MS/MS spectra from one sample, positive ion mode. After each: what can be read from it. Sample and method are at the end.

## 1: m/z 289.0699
[163.0389,100] "C9H7O3+ (loss of C6H6O3)" / [289.0701,93] "precursor" / [153.0183,81] "C7H5O4+ (loss of C8H8O2)" / [187.0392,42] "C11H7O3+ (loss of C4H6O3)" / [171.0288,32] "C7H7O5+ (loss of C8H6O)" / [271.0596,30] "C15H11O5+ (loss of H2O)" / [111.0077,29] "C5H3O3+ (loss of C10H10O3)" / [165.0548,23] "C9H9O3+ (loss of C6H4O3)" / [137.0599,16] "C8H9O2+ (loss of C7H4O4)" / [161.0597,16] "C10H9O2+ (loss of C5H4O4)" / [253.0491,15] "C15H9O4+ (loss of 2 H2O)" / [164.0423,12] / [123.0441,12] "C7H7O2+ (loss of C8H6O4)" / [127.0392,10] "C6H7O3+ (loss of C9H6O3)" / [247.0597,9] "C13H11O5+ (loss of C2H2O)" / [179.0338,7] "C9H7O4+ (loss of C6H6O2)" / [95.0854,7] / [154.0218,7] / [272.0629,6] / [81.0699,6] / [107.0491,5] "C7H7O+ (loss of C8H6O5)" / [188.0424,5] / [166.0858,5] / [135.0443,5] "C8H7O2+ (loss of C7H6O4)" / [72.0810,5] / [83.0856,5] / [107.0857,5] / [189.0551,5]
Best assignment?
C15H12O6, [M+H]+: 3-(3,4-Dihydroxyphenyl)-1-(2,4,6-trihydroxyphenyl)prop-2-en-1-one or an isomer (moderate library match). O=C(C=Cc1ccc(O)c(O)c1)c1c(O)cc(O)cc1O Ambiguous: Eriodictyol (O=C1CC(c2ccc(O)c(O)c2)Oc2cc(O)cc(O)c21) fits too. Class: Phenylpropanoids and polyketides / Linear 1,3-diarylpropanoids. It comes off at 188 s.

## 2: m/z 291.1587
[291.1584,100] "precursor" / [245.1532,92] "C16H21O2+ (loss of CH2O2)" / [227.1429,90] "C16H19O+ (loss of CH2O2 + H2O)" / [228.1463,21] / [246.1566,20] / [273.1482,20] "C17H21O3+ (loss of H2O)" / [199.1484,19] "C15H19+ (loss of C2H4O4)" / [217.1588,17] "C15H21O+ (loss of C2H2O3)" / [97.0648,16] "C6H9O+ (loss of C11H14O3)" / [209.1326,16] "C16H17+ (loss of CH6O4)" / [169.1011,15] "C13H13+ (loss of C4H10O4)" / [163.0753,15] "C10H11O2+ (loss of C7H12O2)" / [166.0861,14] / [185.1326,14] "C14H17+ (loss of C3H6O4)" / [255.1375,14] "C17H19O2+ (loss of 2 H2O)" / [147.1169,11] "C11H15+ (loss of C6H8O4)" / [159.1168,10] "C12H15+ (loss of C5H8O4)" / [189.0911,9] "C12H13O2+ (loss of C5H10O2)" / [137.0599,9] "C8H9O2+ (loss of C9H14O2)" / [175.1118,9] "C12H15O+ (loss of C5H8O3)" / [139.0755,7] "C8H11O2+ (loss of C9H12O2)" / [93.0698,7] "C7H9+ (loss of C10H14O4)" / [143.0856,7] "C11H11+ (loss of C6H12O4)" / [187.1119,7] "C13H15O+ (loss of C4H8O3)" / [91.0541,7] "C7H7+" / [135.0805,6] "C9H11O+ (loss of C8H12O3)" / [95.0855,6] "C7H11+ (loss of C10H12O4)" / [81.0700,6] "C6H9+"
What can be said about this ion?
Likely formula C17H22O4 ([M+H]+, ion C17H23O4+). It comes off at 205 s.

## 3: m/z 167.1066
[121.1013,100] "C9H13+ (loss of CH2O2)" / [107.0856,47] "C8H11+ (loss of C2H4O2)" / [93.0699,41] "C7H9+ (loss of C3H6O2)" / [79.0543,33] "C6H7+ (loss of C4H8O2)" / [149.0961,31] "C10H13O+ (loss of H2O)" / [167.1065,26] "precursor" / [131.0858,25] "C10H11+ (loss of 2 H2O)" / [83.0492,23] "C5H7O+ (loss of C5H8O)" / [123.0805,19] "C8H11O+ (loss of C2H4O)" / [67.0546,17] "C5H7+ (loss of C5H8O2)" / [123.0441,14] "C7H7O2+ (loss of C3H8)" / [107.0492,14] "C7H7O+ (loss of C3H8O)" / [120.0809,13] / [81.0699,12] "C6H9+ (loss of C4H6O2)" / [95.0855,12] "C7H11+ (loss of C3H4O2)" / [105.0699,11] "C8H9+ (loss of C2H6O2)" / [122.1045,10] / [81.0336,9] "C5H5O+ (loss of C5H10O)" / [126.0564,9] / [121.0650,8] "C8H9O+ (loss of C2H6O)" / [139.1118,7] "C9H15O+ (loss of CO)" / [97.0648,6] "C6H9O+ (loss of C4H6O)" / [84.9598,6] / [91.0541,6] "C7H7+ (loss of C3H8O2)" / [119.0856,6] "C9H11+ (loss of CH4O2)" / [108.0889,5] / [69.0702,5] "C5H9+ (loss of C5H6O2)" / [132.0906,5]
What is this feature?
Formula only (level 4): ion C10H15O2+; adduct uncertain. It comes off at 185 s.

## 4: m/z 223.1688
[223.1692,100] "precursor" / [93.0699,16] "C7H9+ (loss of C7H14O2)" / [79.0544,15] "C6H7+ (loss of C8H16O2)" / [177.1639,13] "C13H21+ (loss of CH2O2)" / [83.0492,10] "C5H7O+ (loss of C9H16O)" / [107.0856,10] "C8H11+ (loss of C6H12O2)" / [111.0442,9] "C6H7O2+ (loss of C8H16)" / [81.0699,8] "C6H9+ (loss of C8H14O2)" / [178.1227,8] / [67.0545,7] "C5H7+ (loss of C9H16O2)" / [95.0855,6] "C7H11+ (loss of C7H12O2)" / [55.0547,5] "C4H7+ (loss of C10H16O2)" / [69.0701,5] "C5H9+ (loss of C9H14O2)" / [121.1014,4] "C9H13+ (loss of C5H10O2)" / [91.0541,3] "C7H7+ (loss of C7H16O2)" / [97.0649,3] "C6H9O+ (loss of C8H14O)" / [95.0491,3] "C6H7O+ (loss of C8H16O)" / [121.0648,3] "C8H9O+ (loss of C6H14O)" / [178.1675,2] / [109.1011,2] "C8H13+ (loss of C6H10O2)" / [71.0494,2] "C4H7O+ (loss of C10H16O)" / [105.0700,2] "C8H9+ (loss of C6H14O2)" / [83.0863,2] "C6H11+ (loss of C8H12O2)" / [65.0394,2] "C5H5+ (loss of C9H18O2)" / [125.0612,2] / [135.0820,2] / [119.0871,1] / [177.9588,1]
Best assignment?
Likely formula C14H22O2 ([M+H]+, ion C14H23O2+). It comes off at 211 s.

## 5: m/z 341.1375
[137.0599,100] "C8H9O2+" / [291.1006,53] "C19H15O3+ (loss of CH6O2)" / [271.0956,40] "C16H15O4+ (loss of C4H6O)" / [270.0882,37] "C16H14O4+•" / [187.0754,35] "C12H11O2+ (loss of C8H10O3)" / [323.1274,33] "C20H19O4+ (loss of H2O)" / [175.0755,21] "C11H11O2+ (loss of C9H10O3)" / [263.1065,20] "C18H15O2+ (loss of C2H6O3)" / [189.0911,17] "C12H13O2+ (loss of C8H8O3)" / [239.0700,15] "C15H11O3+ (loss of C5H10O2)" / [292.1047,15] / [217.0859,15] "C13H13O3+ (loss of C7H8O2)" / [279.1011,12] "C18H15O3+ (loss of C2H6O2)" / [311.1272,12] "C19H19O4+ (loss of CH2O)" / [341.1383,12] "precursor" / [86.0966,11] / [95.0854,10] "C7H11+" / [81.0701,10] "C6H9+" / [324.1297,9] / [283.0963,9] "C17H15O4+ (loss of C3H6O)" / [147.1171,9] "C11H15+ (loss of C9H6O5)" / [135.1170,9] "C10H15+" / [151.0774,8] / [138.0634,8] / [109.1014,8] "C8H13+" / [272.0993,7] / [93.0700,7] "C7H9+" / [107.0855,7] "C8H11+"
Best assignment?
Level 4: C20H21O5+. It comes off at 205 s.

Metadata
Sample origin: Mus musculus
Acquired on: Q-Exactive
Preparation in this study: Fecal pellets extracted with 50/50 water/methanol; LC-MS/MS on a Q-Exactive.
Medium: high-fat diet
Genotype: LDLR knockout
Treatment: intermittent hypoxia (IHH)
Dose: 6 weeks
Extract: 50/50 water/methanol
Time: collection 10
Material: feces
Cage: 6
Setting: In chamber
Latitude and longitude as deposited: 32.84 N, 117.26 W
Title: Mouse Fecal Metabolites
Keywords: Mouse, Fecal, Feces
